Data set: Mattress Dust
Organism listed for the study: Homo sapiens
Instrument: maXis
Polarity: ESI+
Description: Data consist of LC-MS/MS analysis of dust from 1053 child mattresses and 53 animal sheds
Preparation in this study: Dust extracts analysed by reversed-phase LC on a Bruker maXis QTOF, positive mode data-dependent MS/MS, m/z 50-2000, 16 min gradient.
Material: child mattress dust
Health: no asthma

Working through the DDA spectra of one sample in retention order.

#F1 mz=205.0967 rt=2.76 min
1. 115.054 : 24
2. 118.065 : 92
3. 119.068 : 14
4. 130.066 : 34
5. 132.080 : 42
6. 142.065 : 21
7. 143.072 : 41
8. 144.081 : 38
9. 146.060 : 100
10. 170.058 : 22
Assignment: Tryptophan, C11H12N2O2, [M+H]+, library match (level 2). SMILES NC(Cc1c[nH]c2ccccc12)C(=O)O No standard was run, so an isomer is possible. Compound class: Organoheterocyclic compounds / Indoles and derivatives.
Assigned peaks: 115.054: C9H7+ loss of C2H6N2O2; 118.065: C8H8N+ (piece *c1c[nH]c2ccccc12); 130.066: C9H8N+ indolylmethyl (quinolinium); 132.080: C9H10N+ (piece *Cc1c[nH]c2ccccc12); 142.065: C10H8N+ loss of CH5NO2; 146.060: C9H8NO+ loss of C2H5NO; 170.058: C11H8NO+ loss of H2O + NH3

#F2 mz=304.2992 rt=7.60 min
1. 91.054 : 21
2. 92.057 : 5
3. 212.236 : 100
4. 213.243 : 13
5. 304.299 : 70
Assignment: [M]+ of C21H38N: Benzododecinium, CCCCCCCCCCCC[N+](C)(C)Cc1ccccc1, or an isomer much like it. Class: Benzene and substituted derivatives.
Assigned peaks: 91.054: C7H7+; 212.236: C14H30N+ loss of C7H8; 304.299: C21H38N+ (precursor)
Possible structures for C21H38N [M]+ (probability): Benzododecinium, CCCCCCCCCCCC[N+](C)(C)Cc1ccccc1, p=97%; something else, p=3%

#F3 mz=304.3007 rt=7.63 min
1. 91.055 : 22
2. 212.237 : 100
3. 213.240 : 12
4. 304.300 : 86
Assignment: [M]+ of C21H38N: Benzododecinium, CCCCCCCCCCCC[N+](C)(C)Cc1ccccc1, or an isomer much like it. Class: Benzene and substituted derivatives.
Assigned peaks: 91.055: C7H7+; 212.237: C14H30N+ loss of C7H8; 304.300: C21H38N+ (precursor)
Possible structures for C21H38N [M]+ (probability): Benzododecinium, CCCCCCCCCCCC[N+](C)(C)Cc1ccccc1, p=97%; something else, p=3%

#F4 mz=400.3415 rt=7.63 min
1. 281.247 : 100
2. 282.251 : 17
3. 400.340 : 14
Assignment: Ion C23H46NO4+, likely [M]+ of C23H46NO4; structure open.
Assigned peaks: 281.247: C18H33O2+ loss of C5H13NO2; 400.340: C23H46NO4+ (precursor)
Possible structures for C23H46NO4 [M]+ (probability): CCCCCCC=CCCCCCCCC(=O)OCC[N+](C)(CCO)CCO, p=25%; 2-[(3S)-3-acetyloxyhexadecanoyl]oxyethyl-trimethylazanium, CCCCCCCCCCCCCC(CC(=O)OCC[N+](C)(C)C)OC(C)=O, p=9%; something else, p=66%

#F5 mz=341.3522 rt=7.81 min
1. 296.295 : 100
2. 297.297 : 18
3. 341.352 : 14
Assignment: Ion C21H45N2O+, likely [M+H]+ of C21H44N2O; structure open. Class: Fatty Acyls.
Assigned peaks: 296.295: C19H38NO+ loss of C2H7N; 341.352: C21H45N2O+ (precursor)
Possible structures for C21H44N2O [M+H]+ (probability): N-[3-(dimethylamino)propyl]hexadecanamide, CCCCCCCCCCCCCCCC(=O)NCCCN(C)C, p=49%; N-[2-(dimethylamino)ethyl]heptadecanamide, CCCCCCCCCCCCCCCCC(=O)NCCN(C)C, p=5%; something else, p=46%

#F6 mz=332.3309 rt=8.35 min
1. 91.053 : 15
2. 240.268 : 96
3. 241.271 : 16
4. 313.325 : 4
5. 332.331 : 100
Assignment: [M]+ of C23H42N: Benzyl-dimethyl-tetradecylammonium, CCCCCCCCCCCCCC[N+](C)(C)Cc1ccccc1, or an isomer much like it. Class: Benzene and substituted derivatives.
Assigned peaks: 91.053: C7H7+; 240.268: C16H34N+ loss of C7H8; 332.331: C23H42N+ (precursor)
Possible structures for C23H42N [M]+ (probability): Benzyl-dimethyl-tetradecylammonium, CCCCCCCCCCCCCC[N+](C)(C)Cc1ccccc1, p=97%; something else, p=3%
